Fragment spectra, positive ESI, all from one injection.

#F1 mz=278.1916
Strong [over 10%]: [233.132 [C18H17+ (loss of C2H7N)]	278.190 [C20H24N+ precursor]]
Weak [up to 10%]: [84.080 [C5H10N+]	91.054 [C7H7+]	92.057	105.069 [C8H9+]	106.073	117.069 [C9H9+]	118.073	129.070	155.085 [C12H11+]	179.085 [C14H11+ (loss of C6H13N)]	191.085 [C15H11+ (loss of C5H13N)]	192.088	193.101	205.101 [C16H13+ (loss of C4H11N)]	207.117 [C16H15+ (loss of C4H9N)]	218.109	234.135]
Annotation: Composition C20H24N+; not identified further. Likely class: Dibenzocycloheptenes. Confidence 1.00. Retention 6.4 min.

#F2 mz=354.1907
Strong [over 10%]: [88.039 [C3H6NO2+]	202.122 [C13H16NO+]	203.106 [C13H15O2+]	230.117	234.148 [C14H20NO2+]	262.143 [C15H20NO3+ (loss of C3H8O3)]	294.169 [C16H24NO4+ (loss of C2H4O2)]	322.165	354.192 [C18H28NO6+ precursor]]
Weak [up to 10%]: [80.049	95.085 [C7H11+]	102.054	140.071 [C7H10NO2+]	154.086	155.106 [C9H15O2+]	166.086 [C9H12NO2+]	175.112 [C12H15O+]	177.091	179.107	184.113	200.091	205.122 [C13H17O2+]	206.118	207.138 [C13H19O2+]	217.123	226.108	235.133	245.118	248.128	266.139	290.137 [C16H20NO4+ (loss of C2H8O2)]	318.204]
Annotation: Likely formula C18H27NO6 ([M+H]+, ion C18H28NO6+). Confidence 0.94. Retention 5.0 min.
Ranked candidates for C18H27NO6 [M+H]+: COC(=O)CC1C(C(C)=CC=CC(C)C(=O)OC)CNC1C(=O)OC (in silico): 14%; something else: 86%

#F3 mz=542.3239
Strong [over 10%]: [104.106 [C5H14NO+]	184.073 [C5H15NO4P+]	506.347	542.323 [C28H49NO7P+ precursor]]
Weak [up to 10%]: [86.096	258.109	524.315	528.000]
Annotation: Lipid: LPC 20:5 (C28H48NO7P, [M+H]+). Retention 8.9 min.

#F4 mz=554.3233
Strong [over 10%]: [104.106 [C5H14NO+]	184.073 [C5H15NO4P+]]
Weak [up to 10%]: [86.096 [C5H12N+]	258.110	536.316	554.317 [C29H49NO7P+ precursor]]
Annotation: lysophosphatidylcholine; LPC 21:6; C29H48NO7P; [M+H]+. Retention 8.9 min.

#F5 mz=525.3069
Strong [over 10%]: [72.080 [C4H10N+]	120.080 [C8H10N+]	180.101 [C10H14NO2+]	219.149 [C13H19N2O+]	247.143 [C14H19N2O2+]	279.168 [C15H23N2O3+]	437.255	493.176]
Weak [up to 10%]: [57.009	77.978	81.021	105.974	171.149 [C9H19N2O+]	192.844	329.993	402.976	421.258 [C25H33N4O2+]	422.692	443.891	481.214	507.019	511.173]
Annotation: Composition C29H41N4O5+; not identified further. Confidence 0.94. Retention 6.8 min.
Ranked candidates: CCC1(C)NC(=O)C(CCCCCC(=O)C(C)O)NC(=O)C2CCCN2C(=O)C(Cc2ccccc2)NC1=O as [M+H-H2O]+: 9%; COC(=O)C(Cc1ccccc1)NC(=O)C(NC(=O)C(NC(=O)C(N)Cc1ccccc1)C(C)C)C(C)C as [M+H]+ (in silico): 7%; CC(C)CC(NC(=O)C(Cc1ccccc1)NC(=O)C(NC(=O)C(N)Cc1ccccc1)C(C)C)C(=O)O as [M+H]+ (in silico): 4%; something else: 80%

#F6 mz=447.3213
Strong [over 10%]: [170.117 [C9H16NO2+]	184.133 [C10H18NO2+]	203.142 [C14H19O+]	210.148 [C12H20NO2+]	429.310 [C26H41N2O3+ (loss of H2O)]]
Weak [up to 10%]: [95.085	107.085 [C8H11+]	126.090	133.964	138.090 [C8H12NO+]	145.132 [C7H17N2O+]	150.127	161.095 [C11H13O+]	161.132 [C12H17+]	205.157 [C14H21O+]	208.132 [C12H18NO2+]	226.144 [C12H20NO3+]	228.159 [C12H22NO3+]	260.200 [C17H26NO+]	289.229	315.917	322.081	347.060	363.115	400.231	403.991	412.281 [C26H38NO3+ (loss of H2O + NH3)]	429.144	430.294 [C26H40NO4+ (loss of NH3)]]
Annotation: Composition C26H43N2O4+; not identified further. Confidence 1.00. Retention 6.6 min.
Ranked candidates for C26H42N2O4 [M+H]+: CC(C=CC1CC2(CO2)CC(CN)O1)=CCC1OC(C)C(NC(=O)C=CC(C)C)CC1C: 23%; CC1=NC2CCCCCCCC(=O)OC3CCC(CCCCCC(=O)OC1CC2)N=C3C (in silico): 3%; something else: 74%

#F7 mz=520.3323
Strong [over 10%]: [89.059 [C4H9O2+]	107.070	133.085 [C6H13O3+]	177.112 [C8H17O4+]]
Weak [up to 10%]: [59.033	61.903	87.044 [C4H7O2+]	99.888	123.986	131.028	131.070 [C6H11O3+]	150.808	151.097	178.807	261.252	282.333	442.153	476.524	502.191	509.187]
Annotation: Level 3: C22H46O12 | [M+NH4]+ | undecaethylene glycol or isomer | OCCOCCOCCOCCOCCOCCOCCOCCOCCOCCOCCO. Belongs to Organic oxygen compounds > Organooxygen compounds. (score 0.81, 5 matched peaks). Retention 3.8 min.

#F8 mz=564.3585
Strong [over 10%]: [87.043 [C4H7O2+]	89.059 [C4H9O2+]	133.085 [C6H13O3+]	177.112 [C8H17O4+]]
Weak [up to 10%]: [59.063	83.958	107.070 [C4H11O3+]	107.871	135.918	137.985	143.073	152.910	175.093	234.978	245.308	249.794	287.960	494.991	532.633]
Annotation: Best structure, with high confidence: dodecaethylene glycol, OCCOCCOCCOCCOCCOCCOCCOCCOCCOCCOCCOCCO (C24H50O13, [M+NH4]+). Likely class: Organooxygen compounds. Confidence 0.94. Retention 4.0 min.
Ranked candidates for C24H50O13 [M+NH4]+: dodecaethylene glycol, OCCOCCOCCOCCOCCOCCOCCOCCOCCOCCOCCOCCO: 94%; something else: 6%

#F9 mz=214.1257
Strong [over 10%]: [102.000 [C3H4NOS+]	214.125 [C11H20NOS+ precursor]]
Weak [up to 10%]: [57.070	71.085 [C5H11+]]
Annotation: Best structure, with high confidence: Octhilinone, CCCCCCCCn1sccc1=O (C11H19NOS, [M+H]+). Confidence 0.97. Retention 8.4 min.
Ranked candidates for C11H19NOS [M+H]+: Octhilinone, CCCCCCCCn1sccc1=O: 97%; something else: 3%

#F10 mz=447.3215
Strong [over 10%]: [184.133 [C10H18NO2+]	429.310 [C26H41N2O3+ (loss of H2O)]	447.322 [C26H43N2O4+ precursor]]
Weak [up to 10%]: [133.102	138.091	161.097	161.133 [C12H17+]	170.117 [C9H16NO2+]	191.144	203.143 [C14H19O+]	205.160	208.132 [C12H18NO2+]	210.149 [C12H20NO2+]	222.150	226.143 [C12H20NO3+]	228.160	260.202	301.229	412.290	429.259	430.293 [C26H40NO4+ (loss of NH3)]]
Annotation: Composition C26H43N2O4+; not identified further. Confidence 1.00. Retention 6.6 min.
Ranked candidates for C26H42N2O4 [M+H]+: CC(C=CC1CC2(CO2)CC(CN)O1)=CCC1OC(C)C(NC(=O)C=CC(C)C)CC1C: 23%; CC1=NC2CCCCCCCC(=O)OC3CCC(CCCCCC(=O)OC1CC2)N=C3C (in silico): 3%; something else: 74%

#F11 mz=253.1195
Strong [over 10%]: [253.119 [C12H17N2O4+ precursor]]
Weak [up to 10%]: [161.071 [C9H9N2O+ (loss of C3H8O3)]	189.065 [C10H9N2O2+ (loss of C2H8O2)]	193.097 [C10H13N2O2+ (loss of C2H4O2)]	194.105 [C10H14N2O2+•]	221.092 [C11H13N2O3+ (loss of CH4O)]	225.127]
Annotation: Likely formula C12H16N2O4 ([M+H]+, ion C12H17N2O4+). Confidence 0.96. Retention 5.1 min.
Ranked candidates for C12H16N2O4 [M+H]+: methyl 3-[5-(3-methoxy-3-oxopropyl)pyrazin-2-yl]propanoate, COC(=O)CCc1cnc(CCC(=O)OC)cn1: 11%; something else: 89%

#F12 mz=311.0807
Strong [over 10%]: [156.011 [C6H6NO2S+]	156.076 [C6H10N3O2+]	245.103 [C12H13N4O2+ (loss of H2O2S)]	311.081 [C12H15N4O4S+ precursor]]
Weak [up to 10%]: [108.044 [C6H6NO+]	155.069	157.015	157.081	174.022	218.023 [C6H8N3O4S+ (loss of C6H7N)]	236.033	246.107]
Annotation: [M+H]+, C12H14N4O4S, COc1cc(NS(=O)(=O)c2ccc(N)cc2)nc(OC)n1, Sulfadimethoxine [level 2]. Class: Benzenoids > Benzene and substituted derivatives. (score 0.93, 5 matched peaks). Retention 5.4 min.

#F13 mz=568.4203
Strong [over 10%]: [156.101 [C8H14NO2+]	312.216 [C17H30NO4+]	532.398 [C32H54NO5+ (loss of 2 H2O)]	550.409 [C32H56NO6+ (loss of H2O)]	568.421 [C32H58NO7+ precursor]]
Weak [up to 10%]: [147.116	170.118	196.135	198.150	209.155	240.158	266.211	267.196	284.219	294.206 [C17H28NO3+]	306.242	326.234	472.384	490.388 [C30H52NO4+ (loss of C2H6O3)]	508.403	514.386 [C32H52NO4+ (loss of 3 H2O)]]
Annotation: Tentative composition C32H58NO7+. Confidence 0.75. Retention 8.1 min.

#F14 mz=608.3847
Strong [over 10%]: [87.043 [C4H7O2+]	89.059 [C4H9O2+]	133.085 [C6H13O3+]	177.111 [C8H17O4+]]
Weak [up to 10%]: [107.070 [C4H11O3+]	130.086	131.070 [C6H11O3+]	175.096	258.141]
Annotation: Best structure, with high confidence: HO-PEG13-OH, OCCOCCOCCOCCOCCOCCOCCOCCOCCOCCOCCOCCOCCO (C26H54O14, [M+NH4]+). Likely class: Organooxygen compounds. Confidence 0.96. Retention 4.2 min.
Ranked candidates for C26H54O14 [M+NH4]+: HO-PEG13-OH, OCCOCCOCCOCCOCCOCCOCCOCCOCCOCCOCCOCCOCCO: 96%; something else: 4%

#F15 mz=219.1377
Strong [over 10%]: [173.132 [C13H17+ (loss of CH2O2)]	219.137 [C14H19O2+ precursor]]
Weak [up to 10%]: [131.085 [C10H11+ (loss of C4H8O2)]	145.101 [C11H13+ (loss of C3H6O2)]	147.117 [C11H15+ (loss of C3H4O2)]	159.079 [C11H11O+ (loss of C3H8O)]	159.116 [C12H15+ (loss of C2H4O2)]	177.090 [C11H13O2+ (loss of C3H6)]	187.112 [C13H15O+ (loss of CH4O)]	189.071	191.085	191.104	191.143 [C13H19O+ (loss of CO)]	195.023	204.093	209.038]
Annotation: Composition C14H19O2+; not identified further. Confidence 1.00. Retention 8.6 min.

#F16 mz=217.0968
Strong [over 10%]: [175.086 [C10H11N2O+ (loss of C2H2O)]	203.081 [C11H11N2O2+ (loss of CH2)]	217.097 [C12H13N2O2+ precursor]]
Weak [up to 10%]: [157.101	159.091	171.116	175.109	189.090	189.127]
Annotation: Likely formula C12H12N2O2 ([M+H]+, ion C12H13N2O2+). Likely class: Diazanaphthalenes. Confidence 0.97. Retention 6.7 min.

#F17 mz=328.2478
Strong [over 10%]: [140.107 [C8H14NO+]	158.117 [C8H16NO2+]	176.128 [C8H18NO3+]	310.237 [C18H32NO3+ (loss of H2O)]	328.248 [C18H34NO4+ precursor]]
Weak [up to 10%]: [95.085	98.096	99.080	123.080 [C8H11O+]	135.116 [C10H15+]	141.091	141.110	153.127	159.121	177.131	311.242]
Annotation: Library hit: CC(C)CC1NC(=O)CCCCCCCC(C)OC(=O)CC1O; C18H33NO4; [M+H]+. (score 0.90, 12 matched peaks). Retention 8.0 min.

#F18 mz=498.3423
Strong [over 10%]: [86.060 [C4H8NO+]	114.091 [C6H12NO+]	480.331 [C27H46NO6+ (loss of H2O)]	498.343 [C27H48NO7+ precursor]]
Weak [up to 10%]: [68.049 [C4H6N+]	96.080 [C6H10N+]	151.075 [C9H11O2+]	159.116	237.149	349.239	462.319 [C27H44NO5+ (loss of 2 H2O)]]
Annotation: Formula only (level 4): C27H47NO7, [M+H]+. Retention 5.3 min.

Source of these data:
Source given for the study: environmental samples
Instrument: LTQ Orbitrap Elite
Preparation in this study: Seawater dissolved organic matter extracted by PPL solid-phase extraction; DDA LC-MS/MS in positive mode on an LTQ Orbitrap Elite.
Sample metadata: setting: coastal pier, diel sampling; method: positive mode DDA LC-MS/MS, LTQ Orbitrap Elite; material: seawater dissolved organic matter; extract: PPL solid-phase extraction
Data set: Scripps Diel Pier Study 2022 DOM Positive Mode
Keywords: DOM, Non-targeted LC-MS/MS, marine, diel
Repository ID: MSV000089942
